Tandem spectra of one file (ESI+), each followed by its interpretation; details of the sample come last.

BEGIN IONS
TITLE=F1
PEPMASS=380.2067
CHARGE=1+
191.0703 10 C11H11O3+
219.1015 22 C13H15O3+
233.1173 9 C14H17O3+
259.1329 25 C16H19O3+
261.1122 32 C15H17O4+
285.1484 28 C18H21O3+ (C2H9NO3 lost)
287.1277 68 C17H19O4+ (C3H11NO2 lost)
303.1590 33 C18H23O4+ (C2H7NO2 lost)
327.1589 11 C20H23O4+ (2 H2O + NH3 lost)
345.1696 100 C20H25O5+ (H2O + NH3 lost)
END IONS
Ion C20H30NO6+, likely [M+NH4]+ of C20H26O6; structure open. Confidence 0.99. Retention 435 s.

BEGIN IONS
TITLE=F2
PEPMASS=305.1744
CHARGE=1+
81.0705 56 C6H9+
109.0651 51 C7H9O+
173.0960 43 C12H13O+
201.1273 79 C14H17O+
229.1223 52 C15H17O2+ (C3H8O2 lost)
245.1534 30 C16H21O2+ (C2H4O2 lost)
247.1328 44 C15H19O3+ (C3H6O lost)
269.1533 27 C18H21O2+ (2 H2O lost)
287.1642 66 C18H23O3+ (H2O lost)
305.1744 100 precursor
END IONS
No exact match. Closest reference: Dihydroartemisinin, CC1CCC2C(C)C(O)OC3OC4(C)CCC1C32OO4 ([M+H-2H2O]+ 249.1485), shifted by +56.0262 (+C3H4O). Ion formula C18H25O4+. The formula is firmer than the structure. Retention 436 s.

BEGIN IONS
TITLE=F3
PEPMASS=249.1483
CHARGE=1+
81.0705 17 C6H9+
107.0859 19 C8H11+
109.0287 24 C6H5O2+
137.0597 100 C8H9O2+
185.1324 15 C14H17+ (CH2O2 + H2O lost)
189.1273 19 C13H17O+ (C2H4O2 lost)
203.1430 18 C14H19O+ (CH2O2 lost)
213.1273 18 C15H17O+ (2 H2O lost)
231.1377 29 C15H19O2+ (H2O lost)
249.1481 75 precursor
END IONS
The ion is C15H21O3+. Confidence 1.00. Retention 436 s.

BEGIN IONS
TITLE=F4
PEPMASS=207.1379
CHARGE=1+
105.0703 27 C8H9+
119.0858 33 C9H11+ (C4H8O2 lost)
121.1014 20 C9H13+ (C4H6O2 lost)
145.1012 16 C11H13+ (C2H6O2 lost)
147.0804 24 C10H11O+ (C3H8O lost)
147.1168 50 C11H15+ (C2H4O2 lost)
156.0934 15 C12H12+•
171.1168 17 C13H15+ (2 H2O lost)
189.1273 53 C13H17O+ (H2O lost)
207.1379 100 precursor
END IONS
Ion C13H19O2+, likely [M+H]+ of C13H18O2; structure open. Confidence 0.77. Retention 437 s.

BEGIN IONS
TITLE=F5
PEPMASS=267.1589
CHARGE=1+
81.0705 9 C6H9+
107.0858 14 C8H11+
111.0443 10 C6H7O2+
137.0597 100 C8H9O2+
185.1324 9 C14H17+ (CH6O4 lost)
203.1430 12 C14H19O+ (CH2O2 + H2O lost)
213.1272 9 C15H17O+ (3 H2O lost)
231.1376 9 C15H19O2+ (2 H2O lost)
249.1483 36 C15H21O3+ (H2O lost)
267.1564 29 precursor
END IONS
The ion is C15H23O4+. Confidence 1.00. Retention 437 s.

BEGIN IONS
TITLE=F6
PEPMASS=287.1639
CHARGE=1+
91.0547 25 C7H7+
93.0704 24 C7H9+
105.0703 34 C8H9+
117.0701 33 C9H9+
131.0857 28 C10H11+
145.1012 30 C11H13+
173.0962 100 C12H13O+
227.1425 24
269.1533 35 C18H21O2+ (H2O lost)
287.1645 57 precursor
END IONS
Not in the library, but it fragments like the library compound (CCCCC=CC=CC1=C(C=CCCCCC(=O)O)CCC1=O) offset by -30.0470 = -C2H6. So [M+H]+ of C18H22O3. The link is tentative. Possibly an in-source product of F2. Retention 440 s.

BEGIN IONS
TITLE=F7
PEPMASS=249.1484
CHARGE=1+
81.0705 10 C6H9+
107.0859 14 C8H11+
109.0288 16 C6H5O2+
137.0598 52 C8H9O2+
185.1325 14 C14H17+ (CH2O2 + H2O lost)
189.1275 9 C13H17O+ (C2H4O2 lost)
203.1432 11 C14H19O+ (CH2O2 lost)
213.1272 13 C15H17O+ (2 H2O lost)
231.1378 21 C15H19O2+ (H2O lost)
249.1481 100 precursor
END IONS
Ion C15H21O3+, likely [M+H]+ of C15H20O3; structure open. Confidence 0.79. Retention 442 s.

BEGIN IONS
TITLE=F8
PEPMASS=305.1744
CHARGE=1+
81.0705 36 C6H9+
107.0859 21 C8H11+
109.0652 29 C7H9O+
173.0963 25 C12H13O+
201.1275 25 C14H17O+
245.1531 22 C16H21O2+ (C2H4O2 lost)
247.1331 22 C15H19O3+ (C3H6O lost)
269.1537 21 C18H21O2+ (2 H2O lost)
287.1641 62 C18H23O3+ (H2O lost)
305.1742 100 precursor
END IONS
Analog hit: Dihydroartemisinin | CC1CCC2C(C)C(O)OC3OC4(C)CCC1C32OO4 | [M+H-2H2O]+ | delta +56.0262 | +C3H4O. That gives C18H25O4+. Treat the relationship as a lead only. Retention 442 s.

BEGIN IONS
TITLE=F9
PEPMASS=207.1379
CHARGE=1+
85.0290 46 C4H5O2+
105.0703 24 C8H9+
119.0858 31 C9H11+ (C4H8O2 lost)
121.1015 20 C9H13+ (C4H6O2 lost)
123.1171 38 C9H15+ (C4H4O2 lost)
147.0806 21 C10H11O+ (C3H8O lost)
147.1169 44 C11H15+ (C2H4O2 lost)
149.0962 19 C10H13O+ (C3H6O lost)
189.1274 49 C13H17O+ (H2O lost)
207.1380 100 precursor
END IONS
The ion is C13H19O2+. Confidence 1.00. Retention 443 s.

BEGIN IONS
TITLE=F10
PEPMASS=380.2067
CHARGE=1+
149.0597 18 C9H9O2+
179.1067 17 C11H15O2+
261.1121 17 C15H17O4+
285.1485 20 C18H21O3+ (C2H9NO3 lost)
287.1281 21 C17H19O4+ (C3H11NO2 lost)
299.1644 17 C19H23O3+ (CH7NO3 lost)
309.1485 19 C20H21O3+ (H9NO3 lost)
327.1592 44 C20H23O4+ (2 H2O + NH3 lost)
345.1696 100 C20H25O5+ (H2O + NH3 lost)
363.1796 58 C20H27O6+ (NH3 lost)
END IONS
Ion C20H30NO6+, likely [M+NH4]+ of C20H26O6; structure open. Confidence 0.97. Retention 444 s.

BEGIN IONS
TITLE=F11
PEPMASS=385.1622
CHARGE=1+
81.0706 8 C6H9+
91.0547 7 C7H7+
93.0704 7 C7H9+
95.0860 7 C7H11+
105.0703 8 C8H9+
107.0859 6 C8H11+
109.0652 7 C7H9O+
282.2428 10
302.1124 15 C15H19NaO5+•
385.1616 100 precursor
END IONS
Ion C20H26NaO6+, likely [M+Na]+ of C20H26O6; structure open. Confidence 0.94. Retention 444 s.

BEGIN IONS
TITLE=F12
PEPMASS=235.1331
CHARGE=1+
105.0703 13 C8H9+
109.0651 13 C7H9O+
133.0649 17 C9H9O+
151.0754 100 C9H11O2+ (C5H8O lost)
171.1169 20
175.1117 14 C12H15O+ (C2H4O2 lost)
189.1273 17 C13H17O+ (CH2O2 lost)
199.1118 14 C14H15O+ (2 H2O lost)
217.1225 32 C14H17O2+ (H2O lost)
235.1306 49 precursor
END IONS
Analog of Helenine (C=C1C(=O)OC2CC3(C)CCCC(C)C3=CC12); mass difference +1.9793, +O -CH2. So [M+H]+ of C14H18O3. The link is tentative. Retention 445 s.

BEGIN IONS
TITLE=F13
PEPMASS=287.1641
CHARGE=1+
91.0547 21 C7H7+
105.0703 27 C8H9+
107.0495 21 C7H7O+
117.0702 25 C9H9+
131.0856 20 C10H11+
145.1012 26 C11H13+
149.0962 26 C10H13O+
173.0962 100 C12H13O+
269.1541 25 C18H21O2+ (H2O lost)
287.1648 45 precursor
END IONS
The ion is C18H23O3+. Confidence 1.00. Retention 446 s.

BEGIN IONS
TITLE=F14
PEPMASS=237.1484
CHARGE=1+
107.0860 23 C8H11+
121.1015 18 C9H13+
131.0857 17 C10H11+
135.0806 27 C9H11O+
159.1169 20 C12H15+ (C2H6O3 lost)
173.1326 24 C13H17+ (CH2O2 + H2O lost)
177.1275 17 C12H17O+ (C2H4O2 lost)
191.1431 51 C13H19O+ (CH2O2 lost)
219.1380 49 C14H19O2+ (H2O lost)
237.1480 100 precursor
END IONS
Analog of Damsin (C=C1C(=O)OC2C1CCC(C)C1CCC(=O)C12C); mass difference -12.0000, -C. That gives C14H20O3 ([M+H]+). The link is tentative. Retention 447 s.

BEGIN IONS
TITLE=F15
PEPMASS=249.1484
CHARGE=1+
109.0288 29 C6H5O2+
119.0858 15 C9H11+
137.0598 20 C8H9O2+
147.0805 37 C10H11O+
175.0754 12 C11H11O2+ (C4H10O lost)
189.1273 13 C13H17O+ (C2H4O2 lost)
203.1433 15 C14H19O+ (CH2O2 lost)
231.1379 30 C15H19O2+ (H2O lost)
232.0757 13
249.1481 100 precursor
END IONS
The ion is C15H21O3+. Confidence 1.00. Retention 448 s.

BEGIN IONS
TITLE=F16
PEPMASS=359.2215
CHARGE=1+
79.0549 87 C6H7+
81.0705 86 C6H9+
91.0548 96 C7H7+
93.0704 100 C7H9+
105.0703 88 C8H9+
117.0701 65 C9H9+
119.0858 87 C9H11+
131.0857 97 C10H11+
145.1012 74 C11H13+
359.2214 68 precursor
END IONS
Ion C22H31O4+, likely [M+H]+ of C22H30O4; structure open. Confidence 0.95. Retention 448 s.
Candidates for C22H30O4 [M+H]+, with the chance of each: Canrenoic acid, CC12CCC(=O)C=C1C=CC1C2CCC2(C)C1CCC2(O)CCC(=O)O: 24%; 13-epi-13-J4-NeuroP, CCC1C(=O)C=CC1C=CC(O)CC=CCC=CCC=CCCC(=O)O: 4%; something else: 72%

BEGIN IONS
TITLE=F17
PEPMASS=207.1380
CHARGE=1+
85.0290 30 C4H5O2+
105.0703 29 C8H9+
119.0858 34 C9H11+ (C4H8O2 lost)
121.1014 23 C9H13+ (C4H6O2 lost)
123.1170 24 C9H15+ (C4H4O2 lost)
147.0805 27 C10H11O+ (C3H8O lost)
147.1168 48 C11H15+ (C2H4O2 lost)
149.0962 24 C10H13O+ (C3H6O lost)
189.1274 49 C13H17O+ (H2O lost)
207.1379 100 precursor
END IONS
The ion is C13H19O2+. Confidence 1.00. Retention 449 s.

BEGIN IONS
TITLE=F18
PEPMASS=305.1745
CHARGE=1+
81.0705 41 C6H9+
91.0548 25 C7H7+
93.0704 27 C7H9+
107.0858 31 C8H11+
109.0651 33 C7H9O+
119.0857 25 C9H11+
145.1014 24 C11H13+
173.0961 24 C12H13O+
287.1646 51 C18H23O3+ (H2O lost)
305.1739 100 precursor
END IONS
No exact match. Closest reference: Dihydroartemisinin, CC1CCC2C(C)C(O)OC3OC4(C)CCC1C32OO4 ([M+H-2H2O]+ 249.1485), shifted by +56.0262 (+C3H4O). Ion formula C18H25O4+. Treat the relationship as a lead only. Retention 449 s.

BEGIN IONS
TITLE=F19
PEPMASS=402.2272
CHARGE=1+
91.0547 59 C7H7+
120.0810 30 C8H10N+
131.0856 24 C10H11+
135.0805 100 C9H11O+
147.0804 27 C10H11O+
161.0960 34 C11H13O+
169.1011 31 C13H13+
181.1010 22 C14H13+
291.1741 23 C21H23O+
384.2169 72 C23H30NO4+ (H2O lost)
END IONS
The ion is C23H32NO5+. Confidence 0.97. Retention 453 s.

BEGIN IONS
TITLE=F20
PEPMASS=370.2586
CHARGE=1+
91.0547 78 C7H7+
93.0704 57 C7H9+
105.0703 62 C8H9+
117.0701 90 C9H9+
129.0699 57 C10H9+
131.0856 100 C10H11+
143.0856 68 C11H11+
145.1011 64 C11H13+
157.1012 74 C12H13+
183.1168 66 C14H15+
END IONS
The ion is C20H36NO5+. Confidence 1.00. Retention 453 s.

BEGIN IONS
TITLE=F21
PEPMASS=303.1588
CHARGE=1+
87.0446 25 C4H7O2+
93.0704 23 C7H9+
95.0860 24 C7H11+
105.0702 23 C8H9+
119.0858 24 C9H11+
151.0753 26 C9H11O2+
219.1015 31 C13H15O3+ (C5H8O lost)
243.1378 44 C16H19O2+ (C2H4O2 lost)
285.1487 46 C18H21O3+ (H2O lost)
303.1580 100 precursor
END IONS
The ion is C18H23O4+. Confidence 0.99. Retention 453 s.

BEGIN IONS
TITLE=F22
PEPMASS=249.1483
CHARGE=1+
109.0287 24 C6H5O2+
119.0857 21 C9H11+
137.0598 26 C8H9O2+
147.0805 37 C10H11O+
185.1326 19 C14H17+ (CH2O2 + H2O lost)
189.1273 29 C13H17O+ (C2H4O2 lost)
203.1431 27 C14H19O+ (CH2O2 lost)
231.1377 43 C15H19O2+ (H2O lost)
232.0757 23
249.1478 100 precursor
END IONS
Ion C15H21O3+, likely [M+H]+ of C15H20O3; structure open. Confidence 0.78. Retention 454 s.

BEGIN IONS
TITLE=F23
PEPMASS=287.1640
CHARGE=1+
79.0549 65 C6H7+
91.0547 46 C7H7+
105.0703 50 C8H9+
117.0702 50 C9H9+
129.0701 45 C10H9+
131.0857 44 C10H11+
173.0961 48 C12H13O+
227.1432 44 C16H19O+ (C2H4O2 lost)
269.1548 49 C18H21O2+ (H2O lost)
287.1650 100 precursor
END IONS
The ion is C18H23O3+. Confidence 1.00. Retention 455 s.

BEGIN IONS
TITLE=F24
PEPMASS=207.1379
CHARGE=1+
85.0290 65 C4H5O2+
105.0703 39 C8H9+
119.0858 38 C9H11+ (C4H8O2 lost)
121.1014 37 C9H13+ (C4H6O2 lost)
123.1170 43 C9H15+ (C4H4O2 lost)
147.0805 33 C10H11O+ (C3H8O lost)
147.1169 46 C11H15+ (C2H4O2 lost)
165.1275 37 C11H17O+ (C2H2O lost)
189.1274 52 C13H17O+ (H2O lost)
207.1380 100 precursor
END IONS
The ion is C13H19O2+. Confidence 1.00. Retention 456 s.

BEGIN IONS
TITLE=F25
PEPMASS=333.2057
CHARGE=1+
93.0704 58 C7H9+
95.0497 77 C6H7O+
95.0860 64 C7H11+
105.0703 53 C8H9+
107.0860 66 C8H11+
119.0857 50 C9H11+
157.1012 84 C12H13+
171.1168 64 C13H15+
199.1482 58 C15H19+
333.2053 100 precursor
END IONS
Ion C20H29O4+, likely [M+H]+ of C20H28O4; structure open. Confidence 0.80. Retention 456 s.

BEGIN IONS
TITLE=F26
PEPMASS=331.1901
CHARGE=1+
81.0705 23 C6H9+
93.0704 26 C7H9+
107.0859 31 C8H11+
119.0856 22 C9H11+
121.0650 31 C8H9O+
131.0856 21 C10H11+
133.1013 22 C10H13+
161.0960 25 C11H13O+
313.1804 34
331.1894 100 precursor
END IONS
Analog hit: 7-hydroxy-1,4a-dimethyl-9-oxo-7-propan-2-yl-2,3,4,4b,5,6,10,10a-octahydrophenanthrene-1-carboxylic acid | CC(C)C1(O)C=C2C(=O)CC3C(C)(C(=O)O)CCCC3(C)C2CC1 | [M+H]+ | delta -4.0313 | -H4. That gives C20H26O4 ([M+H]+). Treat the relationship as a lead only. Retention 457 s.

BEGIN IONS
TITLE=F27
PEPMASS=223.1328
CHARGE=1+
85.0290 100
107.0859 35 C8H11+
121.1014 36 C9H13+
139.1118 65
145.1012 35 C11H13+ (C2H6O3 lost)
159.1168 35 C12H15+ (CH2O2 + H2O lost)
163.1117 75 C11H15O+ (C2H4O2 lost)
177.1273 57 C12H17O+ (CH2O2 lost)
205.1223 87 C13H17O2+ (H2O lost)
223.1316 74 precursor
END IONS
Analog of Terrecyclic Acid (C=C1C(=O)CC2C3CCC(C(=O)O)C12CC3(C)C); mass difference -26.0157, -C2H2. Likely C13H18O3, observed as [M+H]+. The formula is firmer than the structure. Retention 457 s.

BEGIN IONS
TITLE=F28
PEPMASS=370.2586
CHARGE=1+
91.0548 86 C7H7+
105.0703 55 C8H9+
117.0702 100 C9H9+
119.0858 56 C9H11+
131.0857 86 C10H11+
133.1013 75 C10H13+
143.0856 56 C11H11+
157.1013 61 C12H13+
161.0961 65 C11H13O+
183.1169 58 C14H15+
END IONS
The ion is C20H36NO5+. Confidence 1.00. Retention 458 s.

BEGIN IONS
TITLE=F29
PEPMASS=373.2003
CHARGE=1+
79.0548 12 C6H7+
81.0705 16 C6H9+
91.0548 13 C7H7+
93.0704 12 C7H9+
95.0861 12 C7H11+
105.0702 14 C8H9+
109.0652 15 C7H9O+
119.0859 12 C9H11+
131.0857 12 C10H11+
373.1994 100 precursor
END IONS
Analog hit: Bufarenogin | CC12CCC(O)CC1CCC1C2C(=O)C(O)C2(C)C(c3ccc(=O)oc3)CCC12O | [M+H]+ | delta -44.0262 | -C2H4O. So [M+H]+ of C22H28O5. The formula is firmer than the structure. Retention 459 s.

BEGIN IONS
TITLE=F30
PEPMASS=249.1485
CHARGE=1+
107.0860 13 C8H11+
121.1014 11 C9H13+
123.0443 7 C7H7O2+
137.0598 41 C8H9O2+
151.0754 28 C9H11O2+ (C6H10O lost)
185.1326 7 C14H17+ (CH2O2 + H2O lost)
189.0911 17 C12H13O2+ (C3H8O lost)
189.1273 9 C13H17O+ (C2H4O2 lost)
231.1380 43 C15H19O2+ (H2O lost)
249.1483 100 precursor
END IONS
Ion C15H21O3+, likely [M+H]+ of C15H20O3; structure open. Confidence 0.96. Retention 460 s.

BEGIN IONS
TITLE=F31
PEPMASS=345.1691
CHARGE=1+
81.0705 14 C6H9+
93.0705 13 C7H9+
109.0652 12 C7H9O+
149.0597 24 C9H9O2+
161.0964 13 C11H13O+
281.1537 14 C19H21O2+ (CH2O2 + H2O lost)
285.1491 15 C18H21O3+ (C2H4O2 lost)
309.1492 18 C20H21O3+ (2 H2O lost)
327.1596 26 C20H23O4+ (H2O lost)
345.1682 100 precursor
END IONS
The ion is C20H25O5+. Confidence 1.00. Retention 460 s.

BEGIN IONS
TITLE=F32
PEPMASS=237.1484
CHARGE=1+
119.0857 4 C9H11+
131.0856 11 C10H11+
145.1011 15 C11H13+ (C3H8O3 lost)
173.1324 59 C13H17+ (CH2O2 + H2O lost)
191.1429 11 C13H19O+ (CH2O2 lost)
219.1378 100 C14H19O2+ (H2O lost)
237.1478 8 precursor
END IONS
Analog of Haageanolide (C=C1C(=O)OC2C=C(C)CCC=C(C)C(O)CC12); mass difference -12.0000, -C. Likely C14H20O3, observed as [M+H]+. The scaffold is a hypothesis. Retention 461 s.

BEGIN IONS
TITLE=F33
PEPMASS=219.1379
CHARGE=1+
105.0703 8 C8H9+
117.0701 6 C9H9+
119.0857 9 C9H11+
131.0856 26 C10H11+ (C4H8O2 lost)
145.1012 33 C11H13+ (C3H6O2 lost)
159.1169 8 C12H15+ (C2H4O2 lost)
173.1325 100 C13H17+ (CH2O2 lost)
191.1430 16 C13H19O+ (CO lost)
201.1273 6 C14H17O+ (H2O lost)
219.1379 75 precursor
END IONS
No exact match. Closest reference: parthenolide, C=C1C(=O)OC2C1CCC(C)=CCCC1(C)OC21 ([M+H-H2O]+ 231.1380), shifted by -12.0000 (-C). Ion formula C14H19O2+. The link is tentative. Retention 462 s.

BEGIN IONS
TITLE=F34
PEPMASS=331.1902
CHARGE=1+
81.0705 24 C6H9+
93.0704 22 C7H9+
105.0703 24 C8H9+
107.0859 32 C8H11+
119.0858 24 C9H11+
121.0650 20 C8H9O+
131.0857 21 C10H11+
161.0961 20 C11H13O+
313.1801 39
331.1894 100 precursor
END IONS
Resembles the [M+H]+ spectrum of 7-hydroxy-1,4a-dimethyl-9-oxo-7-propan-2-yl-2,3,4,4b,5,6,10,10a-octahydrophenanthrene-1-carboxylic acid (CC(C)C1(O)C=C2C(=O)CC3C(C)(C(=O)O)CCCC3(C)C2CC1, m/z 335.2217); the precursor differs by -H4. Ion C20H27O4+, neutral C20H26O4. Treat the relationship as a lead only. Retention 462 s.

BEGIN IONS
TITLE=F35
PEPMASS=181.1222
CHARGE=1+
93.0703 4 C7H9+ (C4H8O2 lost)
95.0860 5 C7H11+ (C4H6O2 lost)
107.0858 10 C8H11+ (C3H6O2 lost)
121.1013 7 C9H13+ (C2H4O2 lost)
135.1168 20 C10H15+ (CH2O2 lost)
139.0389 4
139.0753 4 C8H11O2+ (C3H6 lost)
145.1011 5 C11H13+ (2 H2O lost)
163.1116 17 C11H15O+ (H2O lost)
181.1222 100 precursor
END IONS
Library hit: Dihydroactinidiolide; C11H16O2; [M+H]+; C1(=O)C=C2C(C)(C)CCCC2(C)O1. Retention 463 s.

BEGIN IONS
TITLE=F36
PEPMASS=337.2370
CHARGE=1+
97.0288 4 C5H5O2+
119.0858 2 C9H11+
147.0805 2 C10H11O+
151.0754 6 C9H11O2+
175.1116 2 C12H15O+
189.1274 5 C13H17O+
207.1376 3 C13H19O2+
235.1328 15 C14H19O3+
319.2263 17 C20H31O3+ (H2O lost)
337.2368 100 precursor
END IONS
The ion is C20H33O4+. Confidence 0.98. Retention 464 s.

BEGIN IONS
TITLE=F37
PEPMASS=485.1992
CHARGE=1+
195.0628 15 C8H12NaO4+
209.0784 16 C9H14NaO4+
213.0732 15 C8H14NaO5+
281.0994 11 C12H18NaO6+
295.1150 35 C13H20NaO6+
299.1099 14 C12H20NaO7+
313.1255 14 C13H22NaO7+
381.1517 18 C17H26NaO8+
399.1624 12 C17H28NaO9+ (C4H6O2 lost)
485.1993 100 precursor
END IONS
Ion C21H34NaO11+, likely [M+Na]+ of C21H34O11; structure open. Class: Carboxylic acids and derivatives. Confidence 1.00. Retention 464 s.
Candidates for C21H34O11 [M+Na]+, with the chance of each: COC(=O)CC(C)OC(=O)CC(C)OC(=O)CC(C)OC(=O)CC(C)OC(=O)CC(C)O (in silico): 20%; something else: 80%

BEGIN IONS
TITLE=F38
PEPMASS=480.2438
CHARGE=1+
83.0497 100 C5H7O+
87.0446 75 C4H7O2+
101.0602 44 C5H9O2+
155.0703 87 C8H11O3+
169.0859 35 C9H13O3+
173.0809 33 C8H13O4+
187.0965 15 C9H15O4+
191.0914 16 C8H15O5+
259.1175 18 C12H19O6+
273.1331 23 C13H21O6+
END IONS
Ion C21H38NO11+, likely [M+NH4]+ of C21H34O11; structure open. Class: Carboxylic acids and derivatives. Confidence 1.00. Retention 464 s.

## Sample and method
Source given for the study: environmental samples
MS platform: Q Exactive
Extract: PPL solid-phase extraction
Material: seawater dissolved organic matter
Dataset: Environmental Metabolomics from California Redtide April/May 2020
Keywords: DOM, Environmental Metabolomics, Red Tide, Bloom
